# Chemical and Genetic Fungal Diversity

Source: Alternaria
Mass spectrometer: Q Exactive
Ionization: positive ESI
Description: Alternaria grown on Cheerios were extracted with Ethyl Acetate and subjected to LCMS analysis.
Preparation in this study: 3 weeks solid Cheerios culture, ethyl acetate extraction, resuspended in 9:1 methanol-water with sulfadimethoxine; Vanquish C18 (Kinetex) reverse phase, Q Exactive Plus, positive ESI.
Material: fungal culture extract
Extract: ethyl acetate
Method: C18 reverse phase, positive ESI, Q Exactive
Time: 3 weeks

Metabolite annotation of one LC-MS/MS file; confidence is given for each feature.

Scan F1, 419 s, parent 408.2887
72.081 17 C4H10N+
147.117 17 C11H15+
161.132 15 C12H17+
189.127 17 C13H17O+
203.143 28 C14H19O+
206.154 24 C13H20NO+
380.294 66 C26H38NO+ loss of CO
381.297 13
390.279 15 C27H36NO+ loss of H2O
408.289 100 C27H38NO2+ precursor
Annotation?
Ion formula probably C27H38NO2+.

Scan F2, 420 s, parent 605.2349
69.032 7 C2H6NaO+
69.036 5
263.083 5
291.078 10 C20H12NaO+
309.089 13 C20H14NaO2+
369.092 4
409.163 14
491.167 80 C26H28NaO8+ loss of C6H10O2
492.170 11
605.236 100 C32H38NaO10+ precursor
Which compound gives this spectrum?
Ion C32H38NaO10+, likely [M+Na]+ of C32H38O10; structure open.

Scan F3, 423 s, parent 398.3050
95.085 6 C7H11+
168.102 16 C9H14NO2+
200.091 18
213.163 7 C16H21+ loss of C10H19NO2
218.153 6 C14H20NO+ loss of C12H20O
220.169 100 C14H22NO+ loss of C12H18O
221.173 9
355.298 6 C25H39O+ loss of HNCO
380.257 5
398.305 34 C26H40NO2+ precursor
Annotation?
Precursor ion composition C26H40NO2+; no structure assigned.

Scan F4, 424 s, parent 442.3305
69.033 31 C4H5O+
95.085 31 C7H11+
107.085 22 C8H11+
123.117 36 C9H15+
138.091 36 C8H12NO+
166.086 100 C9H12NO2+
208.133 72 C12H18NO2+
354.242 19 C23H32NO2+ loss of C5H12O
424.321 45 C28H42NO2+ loss of H2O
442.331 26 C28H44NO3+ precursor
Identity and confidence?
Ion C28H44NO3+, likely [M+H]+ of C28H43NO3; structure open.

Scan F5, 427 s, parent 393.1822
57.070 17 C4H9+
69.070 5 C5H9+
227.143 5 C16H19O+ loss of C6H11ClO3
291.114 100 C17H20ClO2+ loss of C5H10O2
292.118 12
322.109 6
347.177 62 C21H28ClO2+ loss of CH2O2
348.180 9
375.171 16 C22H28ClO3+ loss of H2O
393.182 98 C22H30ClO4+ precursor
What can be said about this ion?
Ion C22H30ClO4+, likely [M+H]+ of C22H29ClO4; structure open.

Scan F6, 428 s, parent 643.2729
245.117 100 C15H17O3+
285.075 61 C16H13O5+
335.127 41 C21H19O4+
353.137 33 C21H21O5+
363.122 77 C22H19O5+
365.138 32 C22H21O5+
381.131 81
441.152 33 C24H25O8+
553.242 33 C31H37O9+ loss of C3H6O3
583.253 43 C32H39O10+ loss of C2H4O2
Identity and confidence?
The ion is C34H43O12+.
Ranked candidates for C34H42O12 [M+H]+: didehydrocochliodone A, CC(=O)OC1(C)C(=O)C(C2=C3CC4(CCCC(C)O4)OCC3C(=O)C(C)(OC(C)=O)C2=O)=C2CC3(CCCC(C)O3)OCC2C1=O, p=0.42; none of these, p=0.58

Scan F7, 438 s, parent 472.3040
111.080 10 C7H11O+
123.117 37 C9H15+
151.111 35 C10H15O+
166.086 100 C9H12NO2+
184.097 73 C9H14NO3+
220.169 73 C14H22NO+
221.173 10
289.216 28 C19H29O2+ loss of C9H13NO3
304.190 14 C18H26NO3+ loss of C10H16O2
454.294 11 C28H40NO4+ loss of H2O
Best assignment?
The ion is C28H42NO5+.

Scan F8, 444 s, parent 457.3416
86.096 15 C5H12N+
119.085 9 C9H11+
166.086 13 C9H12NO2+
203.143 53 C14H19O+
220.169 36 C14H22NO+
394.309 41 C27H40NO+ loss of CH5NO2
395.313 9
404.294 9 C28H38NO+ loss of 2 H2O + NH3
422.304 100 C28H40NO2+ loss of H2O + NH3
423.308 21
What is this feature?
Ion C28H45N2O3+, likely [M+NH4]+ of C28H41NO3; structure open.

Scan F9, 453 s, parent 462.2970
188.068 7 C9H11NNaO2+
207.020 3
263.083 8
292.085 3
303.078 4
319.109 3
387.135 11
444.287 45 C28H39NNaO2+ loss of H2O
445.290 8
462.297 100 C28H41NNaO3+ precursor
Which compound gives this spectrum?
The ion is C28H41NNaO3+. Another ion of the same compound would help confirm this.

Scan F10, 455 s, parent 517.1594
303.078 5 C17H16ClO3+
333.066 8
359.140 8 C21H24ClO3+ loss of C4H7NaO5
381.122 7 C21H23ClNaO3+ loss of C4H8O5
399.135 8 C23H24ClO4+ loss of C2H7NaO4
407.146 5
409.117 10 C22H23ClNaO4+ loss of C3H8O4
441.143 100 C23H27ClNaO5+ loss of C2H4O3
442.147 13
485.130 16
Annotation?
Ion C25H31ClNaO8+, likely [M+Na]+ of C25H31ClO8; structure open.

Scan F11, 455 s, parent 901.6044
444.286 36 C28H39NNaO2+
445.289 6
462.297 100 C28H41NNaO3+
463.300 18
503.323 3
What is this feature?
Ion C56H82N2NaO6+, likely [2M+Na]+ of C28H41NO3; structure open. Another ion of the same compound would help confirm this.

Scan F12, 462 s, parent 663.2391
407.148 9 C24H23O6+
429.129 14 C24H22NaO6+
461.154 8
489.151 34 C26H26NaO8+ loss of C8H14O4
543.198 15 C30H32NaO8+ loss of C4H8O4
549.172 9
561.209 15
575.224 10 C31H36NaO9+ loss of C3H4O3
603.219 50 C32H36NaO10+ loss of C2H4O2
663.239 100 C34H40NaO12+ precursor
What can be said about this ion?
Ion C34H40NaO12+, likely [M+Na]+ of C34H40O12; structure open.
Ranked candidates for C34H40O12 [M+Na]+: Cochliodone J, CC(=O)OC1(C)C(=O)C2=C(CC3(CCCC(C)O3)OC2)C(=C2C(=O)C(C)(OC(C)=O)C(=O)C3=C2CC2(CCCC(C)O2)OC3)C1=O, p=0.30; none of these, p=0.70

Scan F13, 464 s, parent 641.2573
69.070 61 C5H9+
85.065 77 C5H9O+
293.081 61 C18H13O4+
365.137 38 C22H21O5+
379.154 38 C23H23O5+
389.137 60 C24H21O5+
407.148 100 C24H23O6+
475.211 45 C29H31O6+ loss of C5H10O6
503.206 89 C30H31O7+ loss of C4H10O5
521.216 92 C30H33O8+ loss of C4H8O4
Annotation?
Ion C34H41O12+, likely [M+H]+ of C34H40O12; structure open.
Ranked candidates for C34H40O12 [M+H]+: Cochliodone J, CC(=O)OC1(C)C(=O)C2=C(CC3(CCCC(C)O3)OC2)C(=C2C(=O)C(C)(OC(C)=O)C(=O)C3=C2CC2(CCCC(C)O2)OC3)C1=O, p=0.35; CC(=O)OC1(C)C(=O)C2=COC(CCCC(C)O)=CC2=C(C2=C3CC4(CCCC(C)O4)OC=C3C(O)C(C)(OC(C)=O)C2=O)C1=O (in silico), p=0.03; none of these, p=0.62

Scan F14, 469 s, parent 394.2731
69.070 91 C5H9+
72.081 27 C4H10N+
83.085 29 C6H11+
163.148 25 C12H19+
182.117 67 C10H16NO2+
183.120 50
206.154 100 C13H20NO+ loss of C13H16O
214.167 23
355.069 51
378.278 85
What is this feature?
The ion is C26H36NO2+. Another ion of the same compound would help confirm this.

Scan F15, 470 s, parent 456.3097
220.169 68 C14H22NO+
306.197 17 C22H26O+•
307.205 44 C22H27O+ loss of C6H15NO3
321.221 12 C23H29O+ loss of C5H13NO3
377.283 21 C27H37O+ loss of CH5NO3
392.294 11 C27H38NO+ loss of CH2O2 + H2O
420.289 32 C28H38NO2+ loss of 2 H2O
438.299 100 C28H40NO3+ loss of H2O
439.303 18
456.311 23 C28H42NO4+ precursor
Which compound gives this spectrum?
The ion is C28H42NO4+.

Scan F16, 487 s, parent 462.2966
57.070 1
263.083 1
265.080 1
347.141 1
387.135 1
417.145 1
420.286 51 C26H39NNaO2+ loss of C2H2O
421.290 25
422.293 2
462.297 100 C28H41NNaO3+ precursor
What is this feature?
The ion is C28H41NNaO3+. Another ion of the same compound would help confirm this.

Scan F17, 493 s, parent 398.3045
119.085 6 C9H11+
137.132 7 C10H17+
203.143 10 C14H19O+ loss of C12H21NO
220.169 100 C14H22NO+ loss of C12H18O
221.173 9
285.221 9 C20H29O+ loss of C6H11NO
354.315 12 C25H40N+ loss of CO2
355.298 18 C25H39O+ loss of HNCO
380.295 6 C26H38NO+ loss of H2O
398.305 30 C26H40NO2+ precursor
Annotation?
Ion formula probably C26H40NO2+.

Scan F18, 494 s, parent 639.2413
259.096 83 C15H15O4+
337.023 68
473.195 49 C29H29O6+ loss of C5H10O6
491.206 67 C29H31O7+ loss of C5H8O5
519.201 81 C30H31O8+ loss of C4H8O4
526.182 57 C28H30O10+•
537.211 73 C30H33O9+ loss of C4H6O3
579.221 61 C32H35O10+ loss of C2H4O2
582.245 100 C32H38O10+•
639.235 54 C34H39O12+ precursor
Best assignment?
Ion C34H39O12+; neutral C34H38O12, RDBE 16; structure open.

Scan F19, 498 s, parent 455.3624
86.096 6 C5H12N+
163.148 5 C12H19+
173.132 15 C13H17+
206.154 5 C13H20NO+
220.169 26 C14H22NO+
279.210 4 C21H27+ loss of C8H20N2O2
392.294 22 C27H38NO+ loss of C2H9NO
393.297 5
410.304 100 C27H40NO2+ loss of C2H7N
411.308 20
Best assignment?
Ion C29H47N2O2+, likely [M+H]+ of C29H46N2O2; structure open.
Ranked candidates for C29H46N2O2 [M+H]+: CC(C)C1CN(C2=CCC3(C)C(CCC4C3CCC3(C)C4CCC3C(C)N(C)C)C2=O)C1=O, p=0.23; none of these, p=0.77

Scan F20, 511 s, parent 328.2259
81.070 18 C6H9+
86.096 1
119.085 2
187.148 3
215.143 3
220.169 100 C14H22NO+ loss of C7H8O
221.172 8
285.221 2
286.301 3
328.226 51 C21H30NO2+ precursor
Identity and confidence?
The ion is C21H30NO2+.
Ranked candidates for C21H29NO2 [M+H]+: CC1=CC2CC=CCC=CC(=O)C23C(=O)NC(CC(C)C)C3C1C (in silico), p=0.08; CC1=CC=CC(=O)C23C(=O)NC(CC(C)C)C2C(C)C(C)=CC3C1 (in silico), p=0.04; none of these, p=0.88

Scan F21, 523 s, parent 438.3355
81.070 34 C6H9+
86.096 14 C5H12N+
133.101 6 C10H13+
187.148 10 C14H19+
234.185 100 C15H24NO+
235.188 9
307.241 5 C23H31+ loss of C6H13NO2
420.325 38 C29H42NO+ loss of H2O
421.329 8
438.336 84 C29H44NO2+ precursor
Best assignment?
Ion formula probably C29H44NO2+.

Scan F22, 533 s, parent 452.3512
81.070 21 C6H9+
95.085 28 C7H11+
109.101 20 C8H13+
121.101 22 C9H13+
123.117 34 C9H15+
138.091 24 C8H12NO+
166.086 100 C9H12NO2+
194.117 25 C11H16NO2+
271.242 20 C20H31+ loss of C10H15NO2
452.352 34 C30H46NO2+ precursor
What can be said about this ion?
The ion is C30H46NO2+. Likely class: Prenol lipids.

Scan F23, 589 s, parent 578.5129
57.070 18 C4H9+
67.054 21 C5H7+
69.070 21 C5H9+
81.070 31 C6H9+
83.085 19 C6H11+
95.085 27 C7H11+
109.101 15 C8H13+
262.252 100 C18H32N+
280.263 39 C18H34NO+
560.502 16 C36H66NO3+ loss of H2O
Annotation?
The ion is C36H68NO4+.

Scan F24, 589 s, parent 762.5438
86.096 8 C5H12N+
125.000 4
184.073 93 C5H15NO4P+
185.077 14
186.077 3
293.075 5
309.088 3
311.085 12
482.307 4
762.545 100 C44H77NO7P+ precursor
Best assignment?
Lipid: PC O-36:7 (C44H76NO7P, [M+H]+). Only the total of carbons and double bonds is known.

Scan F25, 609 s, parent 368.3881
57.070 2 C4H9+
60.081 2 C3H10N+
71.086 1 C5H11+
74.096 1 C4H12N+
130.159 11 C8H20N+
173.132 1
196.133 1
256.264 1 C16H34NO+ loss of C8H16
312.325 5 C20H42NO+ loss of C4H8
368.388 100 C24H50NO+ precursor
Best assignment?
Ion C24H50NO+, likely [M+H]+ of C24H49NO; structure open. Likely class: Fatty Acyls.
Ranked candidates for C24H49NO [M+H]+: N,N-dibutylhexadecanamide, CCCCCCCCCCCCCCCC(=O)N(CCCC)CCCC, p=0.50; none of these, p=0.50

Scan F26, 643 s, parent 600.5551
60.045 100 C2H6NO+
86.060 10 C4H8NO+
252.268 13 C17H34N+
264.268 55 C18H34N+
265.250 13
282.279 97 C18H36NO+
283.283 10
300.289 35 C18H38NO2+
564.534 12 C36H70NO3+ loss of 2 H2O
582.544 38 C36H72NO4+ loss of H2O
What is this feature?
The ion is C36H74NO5+.
